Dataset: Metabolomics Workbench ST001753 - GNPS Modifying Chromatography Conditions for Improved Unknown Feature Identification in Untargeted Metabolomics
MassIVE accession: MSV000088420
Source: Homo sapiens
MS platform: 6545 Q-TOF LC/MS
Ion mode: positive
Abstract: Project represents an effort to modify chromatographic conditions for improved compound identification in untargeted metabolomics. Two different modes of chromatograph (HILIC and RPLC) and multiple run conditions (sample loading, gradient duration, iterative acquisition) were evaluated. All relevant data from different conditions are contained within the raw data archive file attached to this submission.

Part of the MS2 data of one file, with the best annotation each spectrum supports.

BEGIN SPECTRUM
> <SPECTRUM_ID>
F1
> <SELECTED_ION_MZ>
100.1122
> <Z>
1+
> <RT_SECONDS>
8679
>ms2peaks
[100.113] 27 C6H14N+ (precursor)
[72.937] 9
[72.081] 37 C4H10N+ (loss of C2H4)
[71.929] 21
[58.029] 52
[55.054] 14 C4H7+ (loss of C2H7N)
[44.050] 100 C2H6N+ (loss of C4H8)
END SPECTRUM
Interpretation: Likely formula C6H13N ([M+H]+, ion C6H14N+). Estimated probability 0.97.
Ranked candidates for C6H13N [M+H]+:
- CC1CCCCN1: 0.13
- Cyclohexylamine, NC1CCCCC1: 0.06
- 2,5-dimethylpyrrolidine, CC1CCC(C)N1: 0.03
- not listed: 0.78

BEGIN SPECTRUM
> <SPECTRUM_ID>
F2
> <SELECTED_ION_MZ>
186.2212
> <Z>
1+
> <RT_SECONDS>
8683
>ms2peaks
[186.221] 100 C12H28N+ (precursor)
[130.158] 58 C8H20N+ (loss of C4H8)
[128.141] 5
[74.096] 23 C4H12N+
[72.080] 3 C4H10N+
[57.070] 37 C4H9+
[45.034] 2
[41.039] 8 C3H5+
END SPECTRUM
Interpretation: Ion formula C12H28N+; adduct and structure open. Estimated probability 1.00.

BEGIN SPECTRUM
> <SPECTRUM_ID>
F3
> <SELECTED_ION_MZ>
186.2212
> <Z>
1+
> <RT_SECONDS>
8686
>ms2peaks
[186.220] 100 C12H28N+ (precursor)
[154.989] 4
[130.158] 58 C8H20N+ (loss of C4H8)
[128.141] 5
[86.094] 3
[74.096] 25 C4H12N+
[57.069] 42 C4H9+
[51.940] 3
[41.039] 13 C3H5+
END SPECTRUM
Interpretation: Ion formula C12H28N+; adduct and structure open. Estimated probability 1.00.

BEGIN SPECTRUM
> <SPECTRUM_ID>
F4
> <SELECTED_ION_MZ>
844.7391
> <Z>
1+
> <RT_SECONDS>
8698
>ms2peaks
[844.735] 20 C53H98NO6+ (precursor)
[827.711] 11 C53H95O6+ (loss of NH3)
[574.487] 10
[573.484] 100 C37H65O4+
[548.470] 10
[547.471] 58 C35H63O4+
[478.384] 4
[263.238] 6
[245.223] 5
[182.187] 5
[45.044] 5
END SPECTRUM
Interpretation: Level 3: TG 50:4 | C53H94O6 | [M+NH4]+.

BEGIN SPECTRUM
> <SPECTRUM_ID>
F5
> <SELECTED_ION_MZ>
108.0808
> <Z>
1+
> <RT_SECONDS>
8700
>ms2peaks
[108.081] 100 C7H10N+ (precursor)
[93.058] 7 C6H7N+•
[92.049] 15 C6H6N+ (loss of CH4)
[81.058] 10
[80.057] 3
[79.053] 1
[78.043] 3
[77.038] 2
[75.942] 1
[67.054] 8 C5H7+ (loss of C2H3N)
[65.889] 1
[65.039] 11 C5H5+ (loss of C2H5N)
[46.036] 1
[42.033] 4 C2H4N+ (loss of C5H6)
[41.039] 16 C3H5+ (loss of C4H5N)
END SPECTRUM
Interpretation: Level 3: C7H9N | [M+H]+ | 2,6-Dimethylpyridine or isomer | Cc1cccc(C)n1

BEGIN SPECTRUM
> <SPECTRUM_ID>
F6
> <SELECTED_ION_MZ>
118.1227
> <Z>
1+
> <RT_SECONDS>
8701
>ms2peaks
[118.122] 32 C6H16NO+ (precursor)
[100.113] 39 C6H14N+ (loss of H2O)
[74.096] 15 C4H12N+ (loss of C2H4O)
[72.081] 50 C4H10N+ (loss of C2H6O)
[59.073] 15
[58.066] 23 C3H8N+ (loss of C3H8O)
[46.065] 8 C2H8N+ (loss of C4H8O)
[45.034] 25 C2H5O+ (loss of C4H11N)
[44.050] 100 C2H6N+ (loss of C4H10O)
END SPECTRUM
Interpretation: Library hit: N,N-Diethylethanolamine; C6H15NO; [M+H]+; CCN(CC)CCO.

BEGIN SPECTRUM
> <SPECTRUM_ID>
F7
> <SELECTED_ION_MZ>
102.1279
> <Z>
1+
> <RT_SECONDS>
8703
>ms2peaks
[102.128] 53 C6H16N+ (precursor)
[74.097] 49 C4H12N+ (loss of C2H4)
[72.082] 13
[58.065] 100 C3H8N+ (loss of C3H8)
[46.066] 44 C2H8N+ (loss of C4H8)
[44.050] 10 C2H6N+ (loss of C4H10)
END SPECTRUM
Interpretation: Ion formula C6H16N+; adduct and structure open. Estimated probability 1.00.

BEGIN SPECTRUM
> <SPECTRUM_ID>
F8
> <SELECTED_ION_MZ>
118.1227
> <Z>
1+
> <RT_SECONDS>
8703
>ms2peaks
[118.122] 34 C6H16NO+ (precursor)
[100.112] 54 C6H14N+ (loss of H2O)
[76.934] 4
[74.097] 21 C4H12N+ (loss of C2H4O)
[72.081] 68 C4H10N+ (loss of C2H6O)
[59.073] 11
[58.066] 27
[46.066] 11
[45.034] 57 C2H5O+ (loss of C4H11N)
[44.050] 100 C2H6N+ (loss of C4H10O)
END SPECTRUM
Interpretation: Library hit: N,N-Diethylethanolamine; C6H15NO; [M+H]+; CCN(CC)CCO.

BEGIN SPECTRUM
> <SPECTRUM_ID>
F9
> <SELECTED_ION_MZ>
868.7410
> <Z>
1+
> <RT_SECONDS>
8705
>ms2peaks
[868.735] 100 C55H98NO6+ (precursor)
[854.825] 6
[852.705] 4 C54H94NO6+ (loss of CH4)
[851.707] 17 C55H95O6+ (loss of NH3)
[833.704] 4 C55H93O5+ (loss of H2O + NH3)
[624.508] 9
[623.507] 22
[603.519] 3
[601.521] 3
[595.471] 6 C39H63O4+
[576.491] 3
[575.499] 18
[574.481] 3 C36H64NO4+
[573.484] 10 C37H65O4+
[572.467] 4 C36H62NO4+
[571.470] 17 C37H63O4+
[549.480] 9
[548.479] 11 C38H62NO+
[547.471] 57 C35H63O4+
[404.962] 4
[313.269] 5
[288.235] 3
[287.233] 19
[269.226] 8 C20H29+
[267.204] 3
[263.239] 4
[259.192] 4
[241.186] 5
[211.148] 4 C16H19+
[203.176] 9
[201.161] 5
[177.166] 4
[161.134] 5
[151.110] 7
[119.083] 5
[43.054] 3 C3H7+
END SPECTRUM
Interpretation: Level 3: TG 52:6 | C55H94O6 | [M+NH4]+.

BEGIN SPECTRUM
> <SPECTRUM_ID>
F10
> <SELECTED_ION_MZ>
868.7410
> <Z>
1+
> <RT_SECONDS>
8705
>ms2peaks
[868.735] 100 C55H98NO6+ (precursor)
[851.705] 25
[833.710] 7
[753.596] 4
[688.880] 5
[624.498] 4 C40H66NO4+
[623.502] 18 C41H67O4+
[601.517] 14 C39H69O4+
[597.482] 9
[596.462] 7
[595.465] 12
[575.502] 11 C37H67O4+
[573.484] 26 C37H65O4+
[571.468] 25 C37H63O4+
[569.454] 5 C37H61O4+
[548.470] 9
[547.471] 97 C35H63O4+
[337.270] 7
[313.268] 5
[287.236] 12 C20H31O+
[286.238] 8 C16H32NO3+
[285.244] 9
[269.224] 10
[263.237] 13 C18H31O+
[261.218] 9
[259.203] 12
[245.226] 7 C18H29+
[203.177] 8
[175.139] 5
[151.148] 13 C11H19+
[149.130] 7
[117.069] 7 C9H9+
[109.099] 4
[83.084] 5 C6H11+
[81.069] 17 C6H9+
[69.069] 6
END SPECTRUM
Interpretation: Level 3: TG 52:6 | C55H94O6 | [M+NH4]+.

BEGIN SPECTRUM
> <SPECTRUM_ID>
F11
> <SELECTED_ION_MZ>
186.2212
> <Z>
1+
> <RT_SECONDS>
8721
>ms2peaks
[186.221] 100 C12H28N+ (precursor)
[130.159] 62 C8H20N+ (piece *N(CCCC)CCCC)
[128.143] 10 C8H18N+ (piece *N(CCCC)CCCC)
[86.096] 3 C5H12N+
[74.096] 20 C4H12N+
[59.941] 4
[57.070] 46 C4H9+ (piece *CCCC)
[41.039] 25
END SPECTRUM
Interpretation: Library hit: Tributylamine; C12H27N; [M+H]+; CCCCN(CCCC)CCCC.

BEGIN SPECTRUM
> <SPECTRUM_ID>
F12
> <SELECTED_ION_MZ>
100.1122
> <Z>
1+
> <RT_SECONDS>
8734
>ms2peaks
[100.113] 28 C6H14N+ (precursor)
[83.084] 5
[82.065] 12
[72.937] 5
[72.081] 37 C4H10N+ (loss of C2H4)
[71.929] 16
[69.034] 13
[67.043] 5
[58.064] 6
[58.029] 57
[56.049] 7 C3H6N+ (loss of C3H8)
[55.054] 22 C4H7+ (loss of C2H7N)
[44.050] 100 C2H6N+ (loss of C4H8)
[41.039] 13
END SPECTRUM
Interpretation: Likely formula C6H13N ([M+H]+, ion C6H14N+). Estimated probability 0.97.
Ranked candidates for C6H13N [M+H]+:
- CC1CCCCN1: 0.13
- Cyclohexylamine, NC1CCCCC1: 0.06
- 2,5-dimethylpyrrolidine, CC1CCC(C)N1: 0.03
- not listed: 0.78

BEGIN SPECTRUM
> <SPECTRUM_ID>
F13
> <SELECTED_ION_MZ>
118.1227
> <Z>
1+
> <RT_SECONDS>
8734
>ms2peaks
[118.122] 34 C6H16NO+ (precursor)
[100.112] 51 C6H14N+ (loss of H2O)
[74.096] 18 C4H12N+ (loss of C2H4O)
[72.081] 65 C4H10N+ (loss of C2H6O)
[70.066] 4 C4H8N+ (loss of C2H8O)
[59.073] 17
[58.065] 22 C3H8N+ (loss of C3H8O)
[46.065] 5 C2H8N+ (loss of C4H8O)
[45.034] 29 C2H5O+ (loss of C4H11N)
[44.050] 100 C2H6N+ (loss of C4H10O)
END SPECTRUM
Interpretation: Level 2: N,N-Diethylethanolamine | C6H15NO | [M+H]+ | CCN(CC)CCO

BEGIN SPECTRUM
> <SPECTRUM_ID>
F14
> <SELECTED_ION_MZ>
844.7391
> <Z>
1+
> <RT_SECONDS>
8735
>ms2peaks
[844.736] 45 C53H98NO6+ (precursor)
[828.716] 7
[827.709] 16 C53H95O6+ (loss of NH3)
[601.514] 18
[600.503] 5
[599.502] 24 C39H67O4+
[574.490] 7
[573.486] 54 C37H65O4+
[548.473] 14
[547.470] 100 C35H63O4+
[545.455] 21 C35H61O4+
END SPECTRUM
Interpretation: Level 3: TG 50:4 | C53H94O6 | [M+NH4]+.

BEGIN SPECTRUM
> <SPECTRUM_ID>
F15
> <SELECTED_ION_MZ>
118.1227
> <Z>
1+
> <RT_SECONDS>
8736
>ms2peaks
[118.122] 34 C6H16NO+ (precursor)
[100.112] 52 C6H14N+ (loss of H2O)
[76.934] 5
[74.096] 29 C4H12N+ (loss of C2H4O)
[72.081] 60 C4H10N+ (loss of C2H6O)
[70.064] 4 C4H8N+ (loss of C2H8O)
[59.073] 20
[58.066] 25 C3H8N+ (loss of C3H8O)
[46.065] 6 C2H8N+ (loss of C4H8O)
[45.034] 47 C2H5O+ (loss of C4H11N)
[44.050] 100 C2H6N+ (loss of C4H10O)
END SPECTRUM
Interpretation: Putatively N,N-Diethylethanolamine (C6H15NO, [M+H]+): CCN(CC)CCO

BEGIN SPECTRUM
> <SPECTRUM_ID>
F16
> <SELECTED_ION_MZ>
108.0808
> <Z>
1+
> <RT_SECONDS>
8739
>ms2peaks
[108.081] 100 C7H10N+ (precursor)
[106.064] 6
[93.059] 9
[92.049] 14 C6H6N+ (loss of CH4)
[91.041] 5
[81.070] 5 C6H9+ (loss of HCN)
[81.056] 6
[80.049] 10 C5H6N+ (loss of C2H4)
[68.049] 2 C4H6N+ (loss of C3H4)
[67.054] 34 C5H7+ (loss of C2H3N)
[65.039] 16 C5H5+ (loss of C2H5N)
[55.935] 3
[53.040] 4
[42.033] 10 C2H4N+ (loss of C5H6)
[41.039] 11 C3H5+ (loss of C4H5N)
END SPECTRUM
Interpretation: Ion formula C7H10N+; adduct and structure open. Class: Pyridines and derivatives. Estimated probability 1.00.

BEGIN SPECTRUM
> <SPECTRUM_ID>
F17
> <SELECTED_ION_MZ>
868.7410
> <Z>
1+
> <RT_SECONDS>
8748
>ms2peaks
[868.728] 90 C55H98NO6+ (precursor)
[852.716] 14 C55H96O6+•
[851.713] 19 C55H95O6+ (loss of NH3)
[841.432] 14
[732.847] 7
[623.502] 10 C41H67O4+
[608.864] 7
[601.517] 12 C39H69O4+
[599.500] 9 C39H67O4+
[597.493] 18
[596.487] 6 C35H66NO6+
[595.465] 12
[571.477] 6
[569.460] 16
[550.491] 17
[549.485] 100 C35H65O4+
[547.466] 13
[521.454] 10 C33H61O4+
[314.276] 9
[313.271] 12 C19H37O3+
[287.235] 9 C20H31O+
[285.221] 38 C20H29O+
[267.211] 9 C20H27+
[257.225] 8 C19H29+
[239.239] 7
[239.170] 7
[231.170] 9
[226.951] 8
[201.161] 13
[189.161] 6
[157.097] 10
[131.084] 9 C10H11+
[121.102] 16
[81.071] 14
[58.073] 10
[40.960] 6
END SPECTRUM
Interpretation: Likely formula C55H94O6 ([M+NH4]+, ion C55H98NO6+). Estimated probability 0.99.

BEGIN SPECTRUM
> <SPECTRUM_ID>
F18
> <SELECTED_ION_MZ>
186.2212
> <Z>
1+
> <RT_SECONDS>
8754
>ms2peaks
[186.221] 100 C12H28N+ (precursor)
[130.158] 65 C8H20N+ (loss of C4H8)
[112.075] 4
[101.962] 3
[74.097] 19 C4H12N+
[57.070] 45 C4H9+
[44.050] 5 C2H6N+
[41.038] 18 C3H5+
END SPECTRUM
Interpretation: Ion formula C12H28N+; adduct and structure open. Estimated probability 1.00.
